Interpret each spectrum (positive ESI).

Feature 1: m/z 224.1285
- 108.045  3
- 113.964  6
- 120.081  5 = C8H10N+ (C4H8O3 lost)
- 121.029  12 = C7H5O2+ (C5H13NO lost)
- 121.065  4
- 121.085  10
- 134.060  3
- 141.959  6
- 155.975  4
- 159.969  4
- 165.055  100 = C9H9O3+ (C3H9N lost)
- 178.050  4
- 178.086  2
- 180.066  2
- 200.973  3
- 201.008  2
- 206.046  4
- 206.082  6
- 224.128  11 = C12H18NO3+ precursor
Composition C12H18NO3+; not identified further. Estimated probability 0.94. It comes off at 81 s.

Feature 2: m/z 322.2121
- 86.097  4
- 100.076  6 = C5H10NO+
- 112.112  4
- 117.034  2
- 129.139  4
- 145.029  20 = C9H5O2+ (C8H23N3O lost)
- 146.165  5 = C7H20N3+ (C10H8O3 lost)
- 171.149  2
- 177.055  89 = C10H9O3+ (C7H19N3 lost)
- 206.118  2
- 234.113  100 = C13H16NO3+ (C4H12N2 lost)
- 240.124  3
- 251.139  7 = C13H19N2O3+ (C4H9N lost)
- 258.134  15
- 276.145  6
- 286.129  13
- 304.140  11
- 305.186  42 = C17H25N2O3+ (NH3 lost)
- 322.213  39 = C17H28N3O3+ precursor
C17H28N3O3+; most likely C17H27N3O3 as [M+H]+. No structure assigned. Class: Phenols. Estimated probability 0.96. It comes off at 74 s.
Structure candidates for C17H27N3O3 [M+H]+, most likely first: COc1cc(C=CC(=O)NCCCNCCCCN)ccc1O (in silico): 0.18; COc1cc(C=CC(=O)NCCCCNCCCN)ccc1O: 0.15; something else: 0.67

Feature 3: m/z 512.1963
- 85.029  11 = C4H5O2+
- 97.029  3
- 111.045  6 = C6H7O2+
- 127.039  5 = C6H7O3+
- 139.039  44 = C7H7O3+
- 145.050  5 = C6H9O4+
- 171.065  100 = C8H11O4+
- 237.075  2
- 494.284  5
C20H34NO14+; most likely C20H30O14 as [M+NH4]+. No structure assigned. Class: Organooxygen compounds. Estimated probability 1.00. It comes off at 76 s.

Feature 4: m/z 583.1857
- 185.043  4 = C6H10NaO5+
- 203.053  8 = C6H12NaO6+
- 241.069  9 = C9H14NaO6+
- 259.079  14 = C9H16NaO7+
- 347.095  3
- 365.105  8 = C12H22NaO11+
- 403.121  11 = C15H24NaO11+ (C6H12O6 lost)
- 421.132  100 = C15H26NaO12+ (C6H10O5 lost)
- 583.185  88 = C21H36NaO17+ precursor
C21H36NaO17+; most likely C21H36O17 as [M+Na]+. No structure assigned. Class: Organooxygen compounds. Estimated probability 0.98. It comes off at 77 s.

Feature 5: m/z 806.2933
- 81.034  3
- 85.029  100 = C4H5O2+
- 91.040  9 = C3H7O3+
- 97.029  30 = C5H5O2+
- 99.045  3
- 103.039  2
- 109.029  16 = C6H5O2+
- 127.039  46 = C6H7O3+
- 141.055  21 = C7H9O3+
- 145.050  91 = C6H9O4+
- 163.060  37 = C6H11O5+
- 165.055  3
- 177.055  5 = C10H9O3+
- 189.055  3
- 207.066  9 = C11H11O4+
- 231.065  3
- 249.075  3
- 267.087  11 = C13H15O6+
- 271.082  2
- 289.092  4 = C12H17O8+
- 325.113  17 = C12H21O10+
C31H52NO23+; most likely C31H48O23 as [M+NH4]+. No structure assigned. Estimated probability 0.99. It comes off at 79 s.
Structure candidates for C31H48O23 [M+NH4]+, most likely first: COc1cc(OC2OC(COC3OC(COC4OC(COC5OC(CO)C(O)C(O)C5O)C(O)C(O)C4O)C(O)C(O)C3O)C(O)C(O)C2O)ccc1O: 0.11; something else: 0.89

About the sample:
Sample origin: Mus musculus
MS platform: Q Exactive
Study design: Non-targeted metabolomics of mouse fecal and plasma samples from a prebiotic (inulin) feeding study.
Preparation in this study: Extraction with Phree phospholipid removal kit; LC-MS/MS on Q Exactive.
Treatment: inulin prebiotic
Extract: Phree phospholipid removal kit
Dataset: Plasma and Fecal Samples
Repository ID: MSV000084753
